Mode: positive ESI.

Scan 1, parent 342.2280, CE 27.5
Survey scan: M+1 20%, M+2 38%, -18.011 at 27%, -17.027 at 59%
strong (>30%): 57.0708 [C4H9+] 65.8911 229.1596 [C16H21O+ (loss of C2H11NO4)] 275.1646 [C17H23O3+ (loss of CH9NO2)] 279.1959 [C17H27O3+ (loss of CH5NO2)]
medium (5-30%): 67.0548 [C5H7+] 80.9486 82.9455 83.0861 [C6H11+] 87.0446 [C4H7O2+] 95.0862 [C7H11+] 96.9629 104.0941 149.0965 [C10H13O+ (loss of C8H19NO4)] 163.1124 [C11H15O+ (loss of C7H17NO4)] 164.9209 181.1228 [C11H17O2+ (loss of C7H15NO3)] 191.1072 219.1016 223.1334 [C13H19O3+ (loss of C5H13NO2)] 243.1165 247.1696 [C16H23O2+ (loss of C2H9NO3)] 257.1542 [C17H21O2+ (loss of CH11NO3)] 271.1473 293.1759 [C17H25O4+ (loss of CH7NO)] 311.1850 318.8457 325.2015 [C18H29O5+ (loss of NH3)]
weak (<5%): 59.0500 [C3H7O+]
Assignment: C18H32NO5+; most likely C18H28O5 as [M+NH4]+. No structure assigned. Confidence 0.96. Elutes at 1.2 min.

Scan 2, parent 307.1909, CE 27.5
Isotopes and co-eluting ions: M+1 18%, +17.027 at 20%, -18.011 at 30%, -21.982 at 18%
strong (>30%): 149.0237 [C8H5O3+ (loss of C10H22O)] 164.9208
medium (5-30%): 57.0708 [C4H9+] 71.0863 [C5H11+] 85.1019 [C6H13+] 96.9639 167.0343 [C8H7O4+ (loss of C10H20)] 180.8949 191.0707 [C11H11O3+ (loss of C7H16O)] 209.0812 [C11H13O4+ (loss of C7H14)]
weak (<5%): 307.1892 [C18H27O4+ (precursor)]
Assignment: C18H27O4+; most likely C18H26O4 as [M+H]+. No structure assigned. Confidence 0.92. Elutes at 7.6 min.

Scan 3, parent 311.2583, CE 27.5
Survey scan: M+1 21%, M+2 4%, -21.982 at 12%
strong (>30%): 67.0550 [C5H7+] 69.0707 [C5H9+] 81.0706 [C6H9+] 83.0862 [C6H11+] 95.0862 [C7H11+] 97.1018 [C7H13+] 121.1016 135.1172 311.2580 [C19H35O3+ (precursor)]
medium (5-30%): 55.0551 [C4H7+] 57.0344 [C3H5O+] 57.0708 [C4H9+] 71.0499 [C4H7O+] 71.0864 [C5H11+] 79.0549 [C6H7+] 85.1018 [C6H13+] 90.9772 91.0548 [C7H7+] 93.0705 [C7H9+] 96.9646 97.0654 [C6H9O+] 99.0809 [C6H11O+] 107.0860 [C8H11+] 107.9674 109.1017 [C8H13+] 111.0811 [C7H11O+] 111.1174 [C8H15+] 123.1172 125.0966 [C8H13O+ (loss of C11H22O2)] 137.1326 141.1275 [C9H17O+ (loss of C10H18O2)] 142.9388 149.1329 193.1591 [C13H21O+ (loss of C6H14O2)] 275.2012 293.2115
Assignment: The ion is C19H35O3+. Likely class: Glycerolipids. Confidence 1.00. Elutes at 12.0 min.

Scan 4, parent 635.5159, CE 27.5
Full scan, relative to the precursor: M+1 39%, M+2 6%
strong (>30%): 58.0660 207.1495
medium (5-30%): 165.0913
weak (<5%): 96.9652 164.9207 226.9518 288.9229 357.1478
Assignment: No annotation. Elutes at 8.9 min.

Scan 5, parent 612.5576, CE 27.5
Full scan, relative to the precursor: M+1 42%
strong (>30%): 57.0708 [C4H9+] 83.0862 [C6H11+] 95.0861 [C7H11+] 109.1017 [C8H13+] 299.0620 313.2741 [C19H37O3+] 339.2898 [C21H39O3+] 355.0711 577.5200 [C37H69O4+ (loss of H2O + NH3)]
medium (5-30%): 67.0550 [C5H7+] 69.0706 [C5H9+] 71.0863 [C5H11+] 81.0706 [C6H9+] 85.1018 [C6H13+] 89.0603 90.9774 96.9647 97.1017 [C7H13+] 111.1174 [C8H15+] 121.1016 123.1172 125.1329 [C9H17+] 133.0862 135.1172 149.1327 164.9210 165.1639 [C12H21+] 223.0639 225.0435 247.2425 [C18H31+] 265.2530 [C18H33O+] 306.8523 341.1092 357.1477 368.3532 [C23H46NO2+] 459.2021
Assignment: The ion is C37H74NO5+. Confidence 1.00. Elutes at 6.8 min.

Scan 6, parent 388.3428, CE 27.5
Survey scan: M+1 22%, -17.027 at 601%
strong (>30%): 129.0550 [C6H9O3+] 147.0654 [C6H11O4+]
medium (5-30%): 57.0708 [C4H9+] 71.0863 [C5H11+] 89.0603 101.0603 [C5H9O2+] 111.0445 [C6H7O2+] 133.0862 171.1019 [C9H15O3+] 189.1125 [C9H17O4+ (loss of C13H29N)] 231.1595 [C12H23O4+ (loss of C10H23N)]
Assignment: The ion is C22H46NO4+. Confidence 1.00. Elutes at 5.8 min.

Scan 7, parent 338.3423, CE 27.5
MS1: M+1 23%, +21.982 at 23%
strong (>30%): 57.0708 [C4H9+] 69.0707 [C5H9+] 71.0863 [C5H11+] 81.0706 [C6H9+] 83.0863 [C6H11+] 85.1019 [C6H13+] 95.0862 [C7H11+] 97.1018 [C7H13+] 100.0763 [C5H10NO+] 109.1017 [C8H13+] 111.1174 [C8H15+] 114.0918 [C6H12NO+] 121.1017 128.1075 [C7H14NO+] 135.1171 149.1328 303.3049 321.3159 [C22H41O+ (loss of NH3)] 338.3422 [C22H44NO+ (precursor)]
medium (5-30%): 55.0550 [C4H7+] 67.0550 [C5H7+] 80.9485 82.9455 93.0704 [C7H9+] 96.9648 97.0654 [C6H9O+] 101.0602 107.0861 [C8H11+] 111.0809 [C7H11O+] 123.1173 125.0966 [C8H13O+] 125.1328 [C9H17+] 139.1121 [C9H15O+ (loss of C13H29N)] 142.1230 [C8H16NO+ (loss of C14H28)] 153.1276 164.9208
Assignment: FA 22:1 amide, C22H43NO, [M+H]+ (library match). Elutes at 6.8 min.

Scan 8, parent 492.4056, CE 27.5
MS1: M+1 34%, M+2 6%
strong (>30%): 57.0708 [C4H9+] 71.0863 [C5H11+] 85.1018 [C6H13+] 149.0236 [C8H5O3+]
medium (5-30%): 99.1174 [C7H15+] 141.1639 [C10H21+] 167.0342 [C8H7O4+] 209.0811 [C11H13O4+]
weak (<5%): 89.0603 191.0703 [C11H11O3+] 220.9347 288.9224
Assignment: C30H54NO4+; most likely C30H50O4 as [M+NH4]+. No structure assigned. Confidence 0.93. Elutes at 7.3 min.
Ranked candidates for C30H50O4 [M+NH4]+: Diundecyl phthalate, CCCCCCCCCCCOC(=O)c1ccccc1C(=O)OCCCCCCCCCCC 0.15 | bis(9-methyldecyl) benzene-1,2-dicarboxylate, CC(C)CCCCCCCCOC(=O)c1ccccc1C(=O)OCCCCCCCCC(C)C 0.11 | 1-O-decyl 2-O-dodecyl benzene-1,2-dicarboxylate, CCCCCCCCCCCCOC(=O)c1ccccc1C(=O)OCCCCCCCCCC 0.04 | not listed 0.70

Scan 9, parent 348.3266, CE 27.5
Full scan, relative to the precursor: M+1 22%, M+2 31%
strong (>30%): 219.1747 [C15H23O+ (loss of C8H19N)]
medium (5-30%): 130.1594 [C8H20N+]
weak (<5%): 348.3254 [C23H42NO+ (precursor)]
Assignment: The ion is C23H42NO+. Confidence 0.99. Elutes at 1.0 min.

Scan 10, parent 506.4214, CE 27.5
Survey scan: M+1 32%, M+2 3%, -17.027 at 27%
strong (>30%): 57.0707 [C4H9+] 60.0817 71.0863 [C5H11+] 85.1019 [C6H13+] 149.0236 [C8H5O3+]
medium (5-30%): 80.9486 83.0862 [C6H11+] 87.0446 [C4H7O2+] 89.0603 90.9773 96.9632 96.9664 97.1020 [C7H13+] 98.9196 99.1174 [C7H15+] 107.9673 133.0863 134.0898 135.1170 158.9638 164.9209 167.0343 [C8H7O4+] 177.1124 191.0710 [C11H11O3+] 207.1018 [C12H15O3+] 209.0814 [C11H13O4+] 216.9230 371.1644 421.0685
weak (<5%): 60.0565 111.1179 [C8H15+] 174.8485 226.9523 234.8960 347.3462 465.9503
Assignment: The ion is C31H56NO4+. Confidence 0.95. Elutes at 7.6 min.

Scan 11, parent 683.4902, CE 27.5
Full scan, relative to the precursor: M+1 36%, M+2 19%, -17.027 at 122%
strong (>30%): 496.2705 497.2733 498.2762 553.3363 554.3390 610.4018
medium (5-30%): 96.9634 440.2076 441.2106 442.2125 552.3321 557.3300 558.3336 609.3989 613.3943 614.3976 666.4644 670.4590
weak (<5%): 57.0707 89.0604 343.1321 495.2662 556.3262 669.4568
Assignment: Not annotated. Elutes at 10.7 min.

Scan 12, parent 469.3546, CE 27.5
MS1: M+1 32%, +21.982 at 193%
strong (>30%): 86.0971 [C5H12N+] 235.1808 [C14H23N2O+]
medium (5-30%): 71.0864 [C5H11+] 80.9485 82.9455 89.0602 96.9626 96.9654 102.0919 [C5H12NO+] 107.9671 133.0862 135.0030 144.0680 164.9207 259.1156 271.2911 313.2734 331.1275 339.6900 340.2217 350.3633 407.0981
Assignment: The ion is C28H45N4O2+. Confidence 0.93. Elutes at 0.8 min.

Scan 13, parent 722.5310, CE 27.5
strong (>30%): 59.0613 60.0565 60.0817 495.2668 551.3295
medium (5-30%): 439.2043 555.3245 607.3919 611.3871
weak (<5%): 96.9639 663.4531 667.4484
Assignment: No confident match or formula. Elutes at 10.7 min.

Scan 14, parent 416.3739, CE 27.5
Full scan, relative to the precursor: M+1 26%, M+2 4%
strong (>30%): 96.9635 129.0549 [C6H9O3+] 147.0653 [C6H11O4+]
medium (5-30%): 55.9239 71.0863 [C5H11+] 71.9815 89.0604 90.9772 111.0444 [C6H7O2+] 126.9855 358.1516 412.7405
Assignment: C24H50NO4+; most likely C24H46O4 as [M+NH4]+. No structure assigned. Confidence 0.92. Elutes at 5.7 min.
Ranked candidates for C24H46O4 [M+NH4]+: 1-O-pentadecyl 6-O-propan-2-yl hexanedioate, CCCCCCCCCCCCCCCOC(=O)CCCCC(=O)OC(C)C 0.16 | bis(2-ethylheptyl) hexanedioate, CCCCCC(CC)COC(=O)CCCCC(=O)OCC(CC)CCCCC (in silico) 0.03 | not listed 0.81

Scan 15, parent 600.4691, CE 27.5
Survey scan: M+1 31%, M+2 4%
strong (>30%): 89.0603 [C4H9O2+] 133.0862 [C6H13O3+]
medium (5-30%): 57.0707 [C4H9+] 69.0707 [C5H9+] 71.0863 [C5H11+] 81.0707 [C6H9+] 85.1019 [C6H13+] 87.0447 [C4H7O2+] 95.0861 [C7H11+] 96.9622 96.9656 107.0707 [C4H11O3+] 130.0864 149.1175 177.1125 [C8H17O4+] 285.2433 [C17H33O3+] 313.2738
weak (<5%): 67.0550 109.1017 117.0913 121.1227 164.9207 180.8952 239.1493 281.2850 304.9850 327.1807 [C17H27O6+] 403.1571 529.4678
Assignment: The ion is C30H66NO10+. Confidence 1.00. Elutes at 2.1 min.

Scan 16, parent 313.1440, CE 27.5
strong (>30%): 91.0548 [C7H7+]
medium (5-30%): 57.0707 [C4H9+] 69.0706 [C5H9+] 71.0863 [C5H11+] 80.9484 81.0705 [C6H9+] 83.0862 [C6H11+] 85.1018 [C6H13+] 90.9773 95.0861 [C7H11+] 96.9632 97.1017 [C7H13+] 109.1018 [C8H13+] 149.0237 [C8H5O3+ (loss of C11H16O)] 209.0813 [C11H13O4+ (loss of C8H8)]
weak (<5%): 55.0550 59.0500 [C3H7O+] 67.0550 [C5H7+] 85.0654 105.0703 107.9671 121.1016 123.0807 123.1170 125.0598 135.1171 137.1326 191.0706 [C11H11O3+ (loss of C8H10O)]
Assignment: C19H21O4+; most likely C19H20O4 as [M+H]+. No structure assigned. Confidence 1.00. Elutes at 3.0 min.
Ranked candidates for C19H20O4 [M+H]+: Benzyl butyl phthalate, CCCCOC(=O)c1ccccc1C(=O)OCc1ccccc1 0.30 | not listed 0.70

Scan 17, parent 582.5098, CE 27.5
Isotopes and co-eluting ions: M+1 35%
strong (>30%): 311.2584
medium (5-30%): 67.0550 [C5H7+] 69.0706 [C5H9+] 81.0705 [C6H9+] 83.0862 [C6H11+] 95.0861 [C7H11+] 97.1018 [C7H13+] 121.1016 135.1171 237.2213 547.4731 [C35H63O4+ (loss of H2O + NH3)]
weak (<5%): 57.0708 71.0863 107.0861 109.1016 [C8H13+] 111.1172 [C8H15+] 123.1173 137.1327 149.1327 219.2109 [C16H27+] 283.2268
Assignment: Lipid: DG 16:1_16:1 (C35H64O5, [M+NH4]+). Elutes at 10.5 min.

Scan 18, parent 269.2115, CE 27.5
strong (>30%): 57.0708 [C4H9+] 69.0707 [C5H9+] 80.9485 81.0705 [C6H9+ (loss of C10H20O3)] 95.0861 [C7H11+ (loss of C9H18O3)] 109.1017 [C8H13+ (loss of C8H16O3)] 123.1172
medium (5-30%): 67.0551 [C5H7+] 71.0863 [C5H11+ (loss of C11H18O3)] 83.0862 [C6H11+ (loss of C10H18O3)] 85.0654 [C5H9O+ (loss of C11H20O2)] 85.1018 [C6H13+ (loss of C10H16O3)] 96.9633 97.1018 [C7H13+ (loss of C9H16O3)] 107.0860 [C8H11+ (loss of C8H18O3)] 111.1174 [C8H15+ (loss of C8H14O3)] 121.1015 123.0807 [C8H11O+ (loss of C8H18O2)] 127.1121 [C8H15O+ (loss of C8H14O2)] 133.1015 [C10H13+ (loss of C6H16O3)] 135.0807 [C9H11O+ (loss of C7H18O2)] 135.1171 137.1327 139.1121 [C9H15O+ (loss of C7H14O2)] 149.0964 149.1328 151.1482 [C11H19+ (loss of C5H10O3)] 155.1433 [C10H19O+ (loss of C6H10O2)] 163.1484 [C12H19+ (loss of C4H10O3)] 177.1641 [C13H21+ (loss of C3H8O3)] 191.1801 [C14H23+ (loss of C2H6O3)] 205.1956 [C15H25+ (loss of CH2O2 + H2O)] 215.1798 [C16H23+ (loss of 3 H2O)] 233.1902 [C16H25O+ (loss of 2 H2O)] 251.2008 [C16H27O2+ (loss of H2O)] 269.2101 [C16H29O3+ (precursor)]
Assignment: The ion is C16H29O3+. Confidence 0.99. Elutes at 1.7 min.

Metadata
Organism: Homo sapiens
Acquired on: Thermo Q Exactive Orbitrap
Extract: hexane phase (neutral lipids)
Clinical group: healthy
Material: adipose tissue
Sample metadata: extraction phase: HEX; chromatography: Reversed phase; Thermo Accucore C18 (150 x 2.1mm,2.6um); sample source: Gluteal WAT
Dataset: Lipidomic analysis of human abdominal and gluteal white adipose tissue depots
